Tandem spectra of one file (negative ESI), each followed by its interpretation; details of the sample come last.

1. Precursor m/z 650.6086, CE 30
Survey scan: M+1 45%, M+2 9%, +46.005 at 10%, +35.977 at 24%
223.2068 3 C15H27O-
236.2384 2 C16H30N-
254.2489 8 C16H32NO-
284.2596 3 C17H34NO2-
337.3478 11 C23H45O-
365.3424 4 C24H45O2-
382.3689 3 C24H48NO2-
383.3531 6 C24H47O3-
408.3848 14 C26H50NO2-
424.3796 6 C26H50NO3-
602.5887 9 C40H76NO2- (CH4O2 lost)
618.5839 3 C40H76NO3- (CH4O lost)
632.5981 5 C41H78NO3- (H2O lost)
650.6096 100 C41H80NO4- precursor
What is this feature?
The ion is C41H80NO4-. Confidence 1.00. tR 18.1 min.

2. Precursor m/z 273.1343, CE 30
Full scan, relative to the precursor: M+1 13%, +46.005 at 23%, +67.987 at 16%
59.0139 71 C2H3O2-
87.0089 39 C3H3O3- (C10H18O3 lost)
213.0770 55 C10H13O5- (C3H8O lost)
273.1359 100 C13H21O6- precursor
What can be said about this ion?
The ion is C13H21O6-. Confidence 0.99. tR 18.1 min.

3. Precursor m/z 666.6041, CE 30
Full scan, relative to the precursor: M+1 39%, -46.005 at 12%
158.9756 11
223.2065 19 C15H27O-
244.2398 9
253.2168 51 C16H29O2-
338.3463 11
339.3251 12
364.3577 36 C24H46NO-
382.3693 27 C24H48NO2-
391.4733 11
424.3777 22
576.5734 12 C38H74NO2- (C3H6O3 lost)
606.5839 100 C39H76NO3- (C2H4O2 lost)
607.5864 25
Best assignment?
The ion is C41H80NO5-. Confidence 0.99. tR 18.1 min.

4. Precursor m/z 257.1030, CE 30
57.0348 43 C3H5O-
57.9104 36
59.0138 70 C2H3O2- (C10H14O4 lost)
87.0091 74 C3H3O3- (C9H14O3 lost)
122.1602 34
153.0934 57
257.1039 100 C12H17O6- precursor
What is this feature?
The ion is C12H17O6-. Confidence 0.99. tR 18.1 min.

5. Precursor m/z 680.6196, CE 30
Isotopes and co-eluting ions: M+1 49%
223.2062 9 C15H27O-
249.2214 8 C17H29O-
335.3310 9 C23H43O-
352.3574 8
353.3416 5 C23H45O2-
378.3740 35 C25H48NO-
379.3768 4
394.3675 7
572.5729 4
588.5710 8 C39H74NO2- (C3H8O3 lost)
590.5885 10 C39H76NO2- (C3H6O3 lost)
591.5909 2
620.5988 100 C40H78NO3- (C2H4O2 lost)
621.6025 18
Identity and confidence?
The ion is C42H82NO5-. Confidence 1.00. tR 18.1 min.

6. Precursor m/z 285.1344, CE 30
59.0138 100 C2H3O2-
87.0085 34 C3H3O3- (C11H18O3 lost)
121.0295 91 C7H5O2- (C7H16O4 lost)
175.8255 21
What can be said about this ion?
The ion is C14H21O6-. Confidence 0.90. tR 18.1 min.

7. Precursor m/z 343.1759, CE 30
59.0139 100 C2H3O2-
112.9857 30
113.0611 23 C6H9O2-
174.0478 23
Identity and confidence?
The ion is C17H27O7-. Confidence 0.94. tR 18.1 min.

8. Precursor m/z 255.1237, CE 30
59.0137 63 C2H3O2- (C11H16O3 lost)
173.0459 100 C7H9O5- (C6H10 lost)
255.1247 68 C13H19O5- precursor
What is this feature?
The ion is C13H19O5-. Confidence 0.98. tR 18.1 min.

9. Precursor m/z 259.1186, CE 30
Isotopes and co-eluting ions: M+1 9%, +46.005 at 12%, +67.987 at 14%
59.0139 57 C2H3O2-
87.0088 84 C3H3O3- (C9H16O3 lost)
95.0501 20 C6H7O- (C6H12O5 lost)
127.0394 24 C6H7O3- (C6H12O3 lost)
143.0717 25 C7H11O3- (C5H8O3 lost)
259.1194 100 C12H19O6- precursor
Which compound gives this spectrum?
The ion is C12H19O6-. Confidence 0.97. tR 18.1 min.

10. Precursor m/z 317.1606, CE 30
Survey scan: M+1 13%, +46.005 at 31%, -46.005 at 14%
57.0348 22 C3H5O-
59.0138 100 C2H3O2-
87.0090 36 C3H3O3-
99.0452 56 C5H7O2-
113.0608 36 C6H9O2-
143.0730 17
173.1748 14
235.9744 25
294.1907 14
317.1590 17 C15H25O7- precursor
What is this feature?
The ion is C15H25O7-. Confidence 0.92. tR 18.1 min.

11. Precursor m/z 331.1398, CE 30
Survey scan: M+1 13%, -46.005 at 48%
59.0138 100 C2H3O2-
159.8227 9
208.8618 8
271.1176 15
298.0480 10
Identity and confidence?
The ion is C15H23O8-. Confidence 0.98. tR 18.1 min.

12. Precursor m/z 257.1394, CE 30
59.0140 45 C2H3O2- (C11H18O3 lost)
87.0087 50 C3H3O3- (C10H18O2 lost)
137.0608 48 C8H9O2- (C5H12O3 lost)
153.0927 42 C9H13O2- (C4H8O3 lost)
155.0721 35 C8H11O3- (C5H10O2 lost)
257.1400 100 C13H21O5- precursor
Identity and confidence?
The ion is C13H21O5-. Confidence 0.95. tR 18.1 min.

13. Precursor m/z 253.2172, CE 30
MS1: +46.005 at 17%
183.1443 10
202.8078 10
209.1553 38 C13H21O2- (C3H8 lost)
232.2602 11
253.2166 100 C16H29O2- precursor
What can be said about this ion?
The ion is C16H29O2-. May be an in-source fragment. Confidence 1.00. tR 18.1 min.

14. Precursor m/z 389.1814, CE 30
59.0138 100 C2H3O2-
80.0838 2
99.0449 3
369.2829 2
Best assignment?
The ion is C18H29O9-. Confidence 0.97. tR 18.1 min.

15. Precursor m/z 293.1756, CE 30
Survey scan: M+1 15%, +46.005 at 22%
71.0846 34
120.0796 30
193.1607 100 C13H21O- (C4H4O3 lost)
193.8265 28
293.1772 75 C17H25O4- precursor
What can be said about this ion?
The ion is C17H25O4-. Confidence 0.96. tR 18.1 min.

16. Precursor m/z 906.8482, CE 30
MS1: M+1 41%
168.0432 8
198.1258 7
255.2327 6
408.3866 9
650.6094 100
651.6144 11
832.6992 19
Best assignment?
Unknown. tR 18.1 min.

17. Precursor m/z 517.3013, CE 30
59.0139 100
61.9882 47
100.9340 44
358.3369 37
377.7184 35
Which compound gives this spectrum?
Not annotated. tR 18.1 min.

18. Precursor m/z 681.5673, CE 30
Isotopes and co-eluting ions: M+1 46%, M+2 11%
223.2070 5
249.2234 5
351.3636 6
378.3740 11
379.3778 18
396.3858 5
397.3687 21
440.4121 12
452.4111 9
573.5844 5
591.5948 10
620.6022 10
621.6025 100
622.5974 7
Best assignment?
No annotation. tR 18.1 min.

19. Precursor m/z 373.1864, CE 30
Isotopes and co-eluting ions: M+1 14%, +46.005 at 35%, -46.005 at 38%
57.0346 20 C3H5O-
59.0137 100 C2H3O2-
60.0625 20
61.9880 22
87.0087 21 C3H3O3-
113.0606 22 C6H9O2-
143.0715 26 C7H11O3-
191.8391 20
223.8790 19
What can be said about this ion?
The ion is C18H29O8-. Confidence 0.98. tR 18.1 min.

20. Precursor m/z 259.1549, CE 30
59.0139 46 C2H3O2-
73.0293 29 C3H5O2- (C10H18O3 lost)
87.0087 100 C3H3O3- (C10H20O2 lost)
192.9143 15
259.1534 36 C13H23O5- precursor
Which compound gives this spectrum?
The ion is C13H23O5-. Confidence 0.99. tR 18.1 min.

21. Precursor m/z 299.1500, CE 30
59.0139 100 C2H3O2-
87.0089 37 C3H3O3-
217.0039 85
242.1808 19
299.1517 38 C15H23O6- precursor
What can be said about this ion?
The ion is C15H23O6-. This ion alone may not settle the call. Confidence 0.90. tR 18.1 min.

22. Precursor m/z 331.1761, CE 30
57.0798 9
59.0138 100 C2H3O2-
87.0091 13 C3H3O3-
101.0245 8 C4H5O3-
303.6897 10
Annotation?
The ion is C16H27O7-. Confidence 0.97. tR 18.1 min.

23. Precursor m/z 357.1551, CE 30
59.0137 100 C2H3O2-
87.0087 71 C3H3O3-
143.0726 31
170.9105 34
What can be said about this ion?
The ion is C17H25O8-. Confidence 0.91. tR 18.2 min.

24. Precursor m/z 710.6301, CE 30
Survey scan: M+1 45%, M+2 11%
223.2065 1
254.2490 4
284.2591 2
337.3477 4 C23H45O-
365.3422 2
382.3683 2
383.3531 3
408.3847 7 C26H50NO2-
424.3798 3
602.5886 5 C40H76NO2- (C3H8O4 lost)
618.5839 1
632.5992 3
650.6095 100 C41H80NO4- (C2H4O2 lost)
651.6130 13
What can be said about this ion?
The ion is C43H84NO6-. Confidence 1.00. tR 18.2 min.

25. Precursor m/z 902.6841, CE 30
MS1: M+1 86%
101.0245 11 C4H5O3-
127.8593 9
168.0436 14 C4H11NO4P-
222.2056 9
267.2323 14 C17H31O2-
281.2484 15 C18H33O2-
295.2642 100 C19H35O2-
325.3121 71 C21H41O2-
661.6332 12
662.6340 17
684.8018 12
828.6533 38
829.6819 62
842.6994 21
Identity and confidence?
[M+CH3COO]- of PC 19:1_21:0, C48H94NO8P (rule-based lipid annotation). tR 18.2 min.

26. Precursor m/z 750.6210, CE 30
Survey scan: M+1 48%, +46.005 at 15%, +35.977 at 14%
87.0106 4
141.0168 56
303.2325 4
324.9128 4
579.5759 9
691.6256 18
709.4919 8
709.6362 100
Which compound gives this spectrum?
No annotation. tR 18.2 min.

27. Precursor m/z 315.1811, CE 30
59.0137 100 C2H3O2-
87.0086 33 C3H3O3-
315.1817 28 C16H27O6- precursor
What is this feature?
The ion is C16H27O6-. Confidence 0.99. tR 18.2 min.

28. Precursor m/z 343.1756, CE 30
59.0139 100 C2H3O2-
78.0531 28
81.9233 26
87.0080 25 C3H3O3-
285.7334 22
Identity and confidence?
The ion is C17H27O7-. Confidence 0.90. tR 18.2 min.

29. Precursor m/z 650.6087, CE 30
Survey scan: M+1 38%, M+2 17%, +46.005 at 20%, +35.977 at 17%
223.2073 3 C15H27O-
254.2488 7 C16H32NO-
284.2610 3
337.3482 10 C23H45O-
365.3420 5 C24H45O2-
382.3677 3
383.3539 5 C24H47O3-
390.3741 2 C26H48NO-
408.3847 11 C26H50NO2-
424.3795 6 C26H50NO3-
426.3969 2
602.5890 8 C40H76NO2- (CH4O2 lost)
632.6002 4 C41H78NO3- (H2O lost)
650.6095 100 C41H80NO4- precursor
Annotation?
The ion is C41H80NO4-. Confidence 1.00. tR 18.2 min.

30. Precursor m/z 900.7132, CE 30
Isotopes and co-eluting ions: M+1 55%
101.0243 40 C4H5O3-
113.0242 28 C5H5O3-
119.0351 45 C4H7O4-
143.0353 8 C6H7O4-
179.0563 14 C6H11O6-
266.2495 10 C17H32NO-
365.3786 12 C25H49O-
436.4182 8
660.6300 93 C43H82NO3-
661.6351 12
678.6429 47
679.6450 13
840.6910 100 C49H94NO9- (C2H4O2 lost)
841.7024 20
Identity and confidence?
C51H98NO11-; most likely C49H95NO9 as [M+CH3COO]-. No structure assigned. Confidence 0.99. tR 18.2 min.

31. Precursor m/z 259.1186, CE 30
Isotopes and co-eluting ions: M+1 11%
52.0111 16
59.0139 63 C2H3O2-
63.9478 16
72.0405 17
87.0090 93 C3H3O3- (C9H16O3 lost)
111.0814 17 C7H11O- (C5H8O5 lost)
204.2446 18
259.1192 100 C12H19O6- precursor
What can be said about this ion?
The ion is C12H19O6-. Confidence 0.99. tR 18.2 min.

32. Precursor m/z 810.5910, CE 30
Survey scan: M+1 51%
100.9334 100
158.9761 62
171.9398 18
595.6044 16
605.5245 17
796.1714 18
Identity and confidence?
Unknown. tR 18.2 min.

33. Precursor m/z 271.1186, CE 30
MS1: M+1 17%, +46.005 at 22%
59.0139 53 C2H3O2-
87.0084 51 C3H3O3- (C10H16O3 lost)
271.1189 100 C13H19O6- precursor
Annotation?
The ion is C13H19O6-. Confidence 0.98. tR 18.2 min.

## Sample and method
Source: Caenorhabditis elegans
Mass spectrometer: Thermo Orbitrap ID-X Tribrid
Study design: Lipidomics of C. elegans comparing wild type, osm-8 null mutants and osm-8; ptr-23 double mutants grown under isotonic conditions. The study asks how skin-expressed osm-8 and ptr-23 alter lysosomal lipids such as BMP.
Sample metadata: material: whole worms (day 1 adults); method: negative mode lipidomics, C18; time: day 1 adult; genotype: wild type; medium: NGM plates with OP50, 51 mM NaCl
Study: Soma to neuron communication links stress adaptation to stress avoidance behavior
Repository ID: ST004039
